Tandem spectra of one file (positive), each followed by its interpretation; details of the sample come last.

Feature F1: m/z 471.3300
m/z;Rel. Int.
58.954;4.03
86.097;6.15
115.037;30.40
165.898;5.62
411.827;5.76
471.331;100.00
Not annotated. RT 5.3 min.

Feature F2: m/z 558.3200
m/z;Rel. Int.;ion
67.055;6.77;C5H7+
86.097;30.81;C5H12N+
104.107;100.00;C5H14NO+
146.982;26.83;C2H5NaO4P+
241.264;7.67;
266.110;6.84;
499.245;39.72;C23H41NaO8P+ (loss of C3H9N)
C26H50NNaO8P+; most likely C26H50NO8P as [M+Na]+. No structure assigned. Likely class: Glycerophospholipids. RT 5.1 min.

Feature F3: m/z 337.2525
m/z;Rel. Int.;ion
81.070;3.66;
85.065;5.56;C5H9O+
95.086;3.55;
119.086;3.02;
145.101;2.87;
155.086;3.41;
157.102;5.58;C12H13+
159.117;4.77;C12H15+
169.102;2.80;
171.117;5.32;C13H15+
183.117;6.95;C14H15+
185.133;3.22;
197.133;2.78;
199.148;4.47;C15H19+
209.133;100.00;C16H17+
210.136;7.11;
211.148;5.39;C16H19+
223.149;7.06;C17H19+
225.164;3.69;
227.144;47.61;C16H19O+
228.147;3.47;
237.164;5.21;C18H21+
241.159;3.12;
263.180;2.84;
293.227;5.88;C22H29+ (loss of C2H4O)
319.243;53.52;C24H31+ (loss of H2O)
320.246;5.88;
337.253;56.49;C24H33O+ precursor
Best ion formula, uncertain: C24H33O+. RT 5.0 min.

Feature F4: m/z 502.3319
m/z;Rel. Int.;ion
52.961;3.63;
83.086;4.46;
86.097;5.59;
95.086;5.73;C7H11+
105.070;6.77;C8H9+
107.086;6.95;C8H11+
109.102;5.77;C8H13+
113.924;4.75;
119.086;5.46;C9H11+
120.081;100.00;C8H10N+
131.085;5.46;C10H11+
159.117;8.45;C12H15+
166.087;96.83;C9H12NO2+
171.117;6.17;C13H15+
199.149;7.46;C15H19+
209.133;29.74;C16H17+
210.137;5.22;
211.149;8.63;C16H19+
213.164;7.31;C16H21+
227.144;10.05;C16H19O+
237.164;8.66;C18H21+
248.129;6.34;C14H18NO3+
295.243;4.93;
304.820;5.15;
319.243;37.70;C24H31+
337.253;68.31;C24H33O+
502.338;21.80;C33H44NO3+ precursor
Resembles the [M+H-2H2O]+ spectrum of Phe-DCA (CC(CCC(=O)NC(Cc1ccccc1)C(=O)O)C1CCC2C3CCC4CC(O)CCC4(C)C3CC(O)C12C, m/z 504.3472); the precursor differs by -H2. Ion formula C33H44NO3+. The link is tentative. RT 5.2 min.

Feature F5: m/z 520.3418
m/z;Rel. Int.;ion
85.065;3.70;
86.097;4.79;C5H12N+
93.070;5.15;C7H9+
95.086;5.33;C7H11+
107.086;5.16;C8H11+
120.081;100.00;C8H10N+
121.102;4.94;C9H13+
125.096;3.90;
133.101;3.72;
134.832;3.84;
135.117;3.67;
143.085;4.85;C11H11+
166.087;94.78;C9H12NO2+
169.102;5.04;C13H13+
197.134;4.07;
209.133;18.54;C16H17+
211.149;5.37;C16H19+
213.164;14.77;C16H21+
227.144;7.70;C16H19O+
241.198;4.65;
248.128;7.62;C14H18NO3+
319.245;25.44;
337.254;52.44;C24H33O+
338.258;4.96;
392.413;3.98;
402.336;4.10;
453.258;4.42;
502.333;26.83;C33H44NO3+ (loss of H2O)
Composition C33H46NO4+; not identified further. Likely class: Steroids and steroid derivatives. RT 5.2 min.

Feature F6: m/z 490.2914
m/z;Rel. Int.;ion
71.086;5.91;
86.097;30.66;C5H12N+
104.107;29.98;C5H14NO+
116.005;4.65;
127.004;4.10;
146.982;100.00;C2H5NaO4P+
285.243;39.72;C17H33O3+
344.106;5.68;
431.218;42.07;C19H37NaO7P+ (loss of C3H9N)
490.289;13.39;C22H46NNaO7P+ precursor
C22H46NO7P, [M+Na]+: LPC 14:0 or an isomer (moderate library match). Compound class: lysophosphatidylcholine. RT 5.4 min.

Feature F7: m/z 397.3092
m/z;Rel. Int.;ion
81.070;9.61;C6H9+
83.086;7.28;C6H11+
93.070;6.35;C7H9+
95.086;22.30;C7H11+
97.101;29.08;C7H13+
105.070;6.82;C8H9+
107.086;6.86;C8H11+
109.102;17.13;C8H13+
119.086;9.69;C9H11+
121.101;18.58;C9H13+
133.101;18.05;C10H13+
135.117;7.32;C10H15+
145.102;18.13;C11H13+
147.117;20.50;C11H15+
159.117;18.02;C12H15+
161.133;18.70;C12H17+
173.133;17.26;C13H17+
185.133;10.15;C14H17+
189.165;8.25;C14H21+
199.148;7.48;C15H19+
201.165;8.19;C15H21+
213.165;18.25;C16H21+
241.195;9.79;C18H25+
254.203;22.78;C19H26+•
255.212;63.67;C19H27+
256.215;6.39;
361.289;6.00;C27H37+ (loss of 2 H2O)
397.312;100.00;C27H41O2+ precursor
Composition C27H41O2+; not identified further. Likely class: Steroids and steroid derivatives. RT 5.1 min.

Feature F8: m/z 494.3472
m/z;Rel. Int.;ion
60.081;10.82;C3H10N+
85.029;100.00;C4H5O2+
123.044;63.96;C7H7O2+
126.022;5.64;
156.077;7.22;
235.084;4.73;
333.244;41.92;C21H33O3+
360.010;5.01;
404.690;5.03;
422.928;4.80;
490.568;6.33;
494.349;61.91;C28H48NO6+ precursor
CAR 21:4;O2, C28H47NO6, [M+H]+; acylcarnitine by its class-specific fragments. RT 5.2 min.

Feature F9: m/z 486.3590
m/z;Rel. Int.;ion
51.017;5.29;
52.970;4.76;
76.909;5.31;
86.097;100.00;C5H12N+
86.118;8.98;
94.095;6.25;
107.085;5.96;C8H11+
119.086;6.62;C9H11+
132.102;96.83;C6H14NO2+
162.114;8.12;
168.139;8.00;C10H18NO+
209.133;32.40;C16H17+
213.165;9.73;C16H21+
214.144;14.55;C11H20NO3+
225.164;9.27;C17H21+
227.144;14.92;C16H19O+
227.179;6.65;C17H23+
319.243;33.57;
337.254;49.56;C24H33O+
409.183;45.61;
414.312;10.69;C27H42O3+•
427.195;14.81;
443.313;9.97;
468.289;8.81;
468.347;52.15;C30H46NO3+ (loss of H2O)
Composition C30H48NO4+; not identified further. Likely class: Steroids and steroid derivatives. RT 5.2 min.

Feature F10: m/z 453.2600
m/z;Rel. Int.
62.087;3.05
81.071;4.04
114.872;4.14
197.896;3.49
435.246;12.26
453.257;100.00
No confident match or formula. RT 5.1 min.

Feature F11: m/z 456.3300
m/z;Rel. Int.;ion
60.081;23.29;C3H10N+
63.084;3.07;
67.055;3.27;
70.949;2.50;
78.022;2.62;
79.055;2.73;
81.070;12.82;C6H9+
83.086;4.54;C6H11+
85.029;100.00;C4H5O2+
93.070;6.00;C7H9+
95.086;7.07;C7H11+
107.086;12.09;C8H11+
109.101;4.85;C8H13+
121.102;22.45;C9H13+
135.117;17.50;C10H15+
149.132;4.60;C11H17+
213.163;3.49;
249.308;4.02;
277.217;11.44;C18H29O2+
347.021;3.53;
379.250;6.14;C22H35O5+ (loss of C3H11NO)
456.333;84.67;C25H46NO6+ precursor
Level 3: CAR 18:2;O2 | C25H45NO6 | [M+H]+. RT 5.1 min.

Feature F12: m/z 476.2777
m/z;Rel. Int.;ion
55.055;2.49;
57.034;3.42;
67.055;23.40;C5H7+
69.070;8.98;C5H9+
79.055;8.26;C6H7+
81.070;23.80;C6H9+
83.086;2.34;
93.070;13.18;C7H9+
95.086;26.39;C7H11+
105.070;2.76;
107.086;3.65;
109.101;9.38;C8H13+
119.086;8.71;C9H11+
121.101;12.72;C9H13+
123.117;2.40;
131.086;2.71;
133.102;3.18;
335.259;100.00;C21H35O3+
336.262;15.27;
Level 3: LPE 18:3 | C23H42NO7P | [M+H]+. RT 5.5 min.

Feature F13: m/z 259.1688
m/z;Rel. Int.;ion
55.055;18.23;C4H7+
59.050;3.45;
83.050;7.54;C5H7O+
93.070;3.04;
101.060;25.32;C5H9O2+
105.070;2.71;
117.070;3.84;
119.086;2.38;
131.086;13.83;C10H11+
133.101;9.45;C10H13+
143.086;7.07;C11H11+
145.101;14.49;C11H13+
157.102;9.28;C12H13+
158.110;15.66;C12H14+•
159.117;100.00;C12H15+
160.121;4.11;
171.117;15.93;C13H15+ (loss of C4H8O2)
181.102;2.26;
185.133;5.15;C14H17+ (loss of C3H6O2)
197.133;12.43;C15H17+ (loss of C2H6O2)
199.112;4.65;C14H15O+ (loss of C3H8O)
199.148;31.15;C15H19+ (loss of C2H4O2)
213.164;15.01;C16H21+ (loss of CH2O2)
215.120;2.33;
223.149;12.32;C17H19+ (loss of 2 H2O)
224.126;6.73;
241.159;14.47;C17H21O+ (loss of H2O)
259.170;41.11;C17H23O2+ precursor
Composition C17H23O2+; not identified further. RT 5.0 min.

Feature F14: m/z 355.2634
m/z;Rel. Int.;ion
81.070;6.92;C6H9+
93.070;5.70;C7H9+
95.086;7.46;C7H11+
105.070;7.56;C8H9+
107.086;9.25;C8H11+
109.101;4.51;C8H13+
119.086;7.54;C9H11+
121.101;5.25;C9H13+
131.086;5.36;C10H11+
133.101;8.43;C10H13+
135.117;4.94;C10H15+
145.101;11.58;C11H13+
147.117;6.62;C11H15+
157.101;5.17;C12H13+
159.117;10.74;C12H15+
161.133;5.49;C12H17+
185.133;6.68;C14H17+
199.148;8.81;C15H19+
209.133;4.50;C16H17+
213.164;13.06;C16H21+
227.144;5.56;C16H19O+
227.180;7.34;C17H23+
241.195;5.68;C18H25+
245.154;7.62;C16H21O2+
254.203;4.86;C19H26+•
319.242;5.45;C24H31+ (loss of 2 H2O)
337.253;5.84;C24H33O+ (loss of H2O)
355.264;100.00;C24H35O2+ precursor
Composition C24H35O2+; not identified further. Likely class: Steroids and steroid derivatives. RT 5.0 min.

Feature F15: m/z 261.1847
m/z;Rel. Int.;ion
55.055;13.13;C4H7+
69.070;5.27;C5H9+
81.070;9.31;C6H9+
85.065;6.82;C5H9O+
93.070;6.58;C7H9+
95.086;13.20;C7H11+
101.060;13.02;C5H9O2+
105.070;20.91;C8H9+
107.086;11.82;C8H11+
109.101;6.01;C8H13+
119.086;27.47;C9H11+
121.102;10.08;C9H13+
131.086;7.44;C10H11+
133.101;39.36;C10H13+
145.102;13.53;C11H13+
147.117;24.30;C11H15+
159.117;18.88;C12H15+
160.122;13.98;
161.133;18.24;C12H17+
183.117;11.41;C14H15+ (loss of C3H10O2)
187.112;6.29;C13H15O+ (loss of C4H10O)
199.149;8.64;C15H19+ (loss of C2H6O2)
200.151;5.31;
201.164;21.26;C15H21+ (loss of C2H4O2)
210.141;5.86;C16H18+•
225.164;19.91;C17H21+ (loss of 2 H2O)
243.175;15.64;C17H23O+ (loss of H2O)
261.185;100.00;C17H25O2+ precursor
Composition C17H25O2+; not identified further. RT 4.9 min.

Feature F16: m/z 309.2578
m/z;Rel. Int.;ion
81.070;6.87;C6H9+
91.055;4.53;C7H7+
95.086;4.63;C7H11+
107.086;6.43;C8H11+
145.102;43.41;C11H13+
147.117;17.05;C11H15+
149.133;26.37;C11H17+
161.133;4.88;C12H17+
163.149;6.16;C12H19+
199.149;5.97;C15H19+
201.164;20.01;C15H21+
213.164;8.26;C16H21+ (loss of C7H12)
215.180;7.65;C16H23+ (loss of C7H10)
258.928;4.07;
273.106;4.67;
309.258;100.00;C23H33+ precursor
Best ion formula, uncertain: C23H33+. RT 5.3 min.

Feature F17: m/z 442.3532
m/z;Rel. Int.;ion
60.081;16.87;C3H10N+
69.070;4.90;C5H9+
81.070;3.89;
83.086;5.15;C6H11+
85.029;100.00;C4H5O2+
93.070;5.40;C7H9+
97.102;4.39;C7H13+
121.102;5.66;C9H13+
211.077;3.93;
214.765;4.04;
243.217;3.65;
247.150;3.81;
294.279;4.24;C19H36NO+
377.661;4.52;
442.355;44.38;C25H48NO5+ precursor
[M+H]+ of CAR 18:1;O, C25H47NO5 (rule-based lipid annotation). RT 5.2 min.

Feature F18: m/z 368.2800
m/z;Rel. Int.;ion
60.081;16.38;C3H10N+
67.055;4.43;C5H7+
69.070;4.38;C5H9+
81.070;12.21;C6H9+
83.086;2.41;
85.029;100.00;C4H5O2+
87.021;3.04;
93.070;2.97;
95.086;5.41;C7H11+
105.070;2.75;
107.085;3.71;
109.102;4.30;C8H13+
119.085;4.29;C9H11+
123.118;3.13;
129.057;2.55;
133.101;5.61;C10H13+
309.203;3.78;
368.282;42.38;C21H38NO4+ precursor
Composition C21H38NO4+; not identified further. RT 5.2 min.

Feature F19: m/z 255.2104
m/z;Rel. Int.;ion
81.070;4.09;C6H9+
93.070;2.22;C7H9+
95.086;4.09;C7H11+
105.070;3.64;C8H9+
107.086;1.91;C8H11+
109.101;2.13;C8H13+
119.086;3.99;C9H11+
121.101;4.17;C9H13+
131.086;1.75;C10H11+
133.102;1.87;C10H13+
143.086;2.19;C11H11+
145.102;11.40;C11H13+
147.117;8.23;C11H15+
157.102;4.14;C12H13+ (loss of C7H14)
159.117;7.48;C12H15+ (loss of C7H12)
161.133;6.45;C12H17+ (loss of C7H10)
171.118;4.28;C13H15+ (loss of C6H12)
173.133;11.35;C13H17+ (loss of C6H10)
183.117;5.26;C14H15+ (loss of C5H12)
185.133;3.51;C14H17+ (loss of C5H10)
199.148;5.22;C15H19+ (loss of C4H8)
211.149;5.15;C16H19+ (loss of C3H8)
213.165;1.85;C16H21+ (loss of C3H6)
225.165;1.83;C17H21+ (loss of C2H6)
237.165;9.20;
239.180;16.44;C18H23+ (loss of CH4)
240.183;4.36;
255.211;100.00;C19H27+ precursor
Composition C19H27+; not identified further. RT 5.0 min.
Possible structures (probability): Androsterone, CC12CCC3C(CCC4CC(O)CCC43C)C1CCC2=O as [M+H-2H2O]+ (0.17) | CC12CCCC1C1=CC=C3C=CCCC3(C)C1CC2 as [M+H]+ (0.16) | something else (0.67)

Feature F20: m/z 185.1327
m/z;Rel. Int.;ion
79.055;1.07;
91.054;0.86;
93.070;0.76;
105.070;1.59;C8H9+ (loss of C6H8)
119.086;1.20;
128.062;1.65;
129.070;6.16;C10H9+ (loss of C4H8)
131.086;0.80;
141.070;1.70;C11H9+ (loss of C3H8)
142.078;7.92;C11H10+•
143.086;19.03;C11H11+ (loss of C3H6)
144.093;0.96;
155.086;2.38;C12H11+ (loss of C2H6)
156.094;7.37;C12H12+•
157.102;37.57;C12H13+ (loss of C2H4)
158.105;1.93;
169.102;3.44;C13H13+ (loss of CH4)
170.109;19.43;C13H14+•
171.115;1.07;
183.118;0.84;
185.133;100.00;C14H17+ precursor
Composition C14H17+; not identified further. RT 4.9 min.

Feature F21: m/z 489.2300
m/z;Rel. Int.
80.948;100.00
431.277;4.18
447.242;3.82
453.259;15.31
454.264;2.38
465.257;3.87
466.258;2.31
Unknown. RT 5.0 min.

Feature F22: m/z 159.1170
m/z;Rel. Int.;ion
55.935;0.54;
57.034;2.14;
67.055;1.93;C5H7+ (loss of C7H8)
79.055;0.75;
81.070;0.74;
91.054;2.12;C7H7+ (loss of C5H8)
93.070;0.56;
105.070;6.55;C8H9+ (loss of C4H6)
115.054;0.67;
117.070;11.33;C9H9+ (loss of C3H6)
117.960;0.74;
118.074;0.52;
119.086;3.58;C9H11+ (loss of C3H4)
128.062;0.68;
129.070;2.57;C10H9+ (loss of C2H6)
130.079;1.60;
131.086;19.29;C10H11+ (loss of C2H4)
132.089;1.14;
142.078;0.59;
143.084;1.89;
144.094;12.34;C11H12+•
145.097;0.78;
157.101;2.20;
159.117;100.00;C12H15+ precursor
Composition C12H15+; not identified further. RT 4.9 min.

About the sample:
Sample origin: Mus musculus
Acquired on: Q Exactive
Sample: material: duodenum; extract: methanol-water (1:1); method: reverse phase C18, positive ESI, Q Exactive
Title: ABX 3D Mouse Plates 1-16
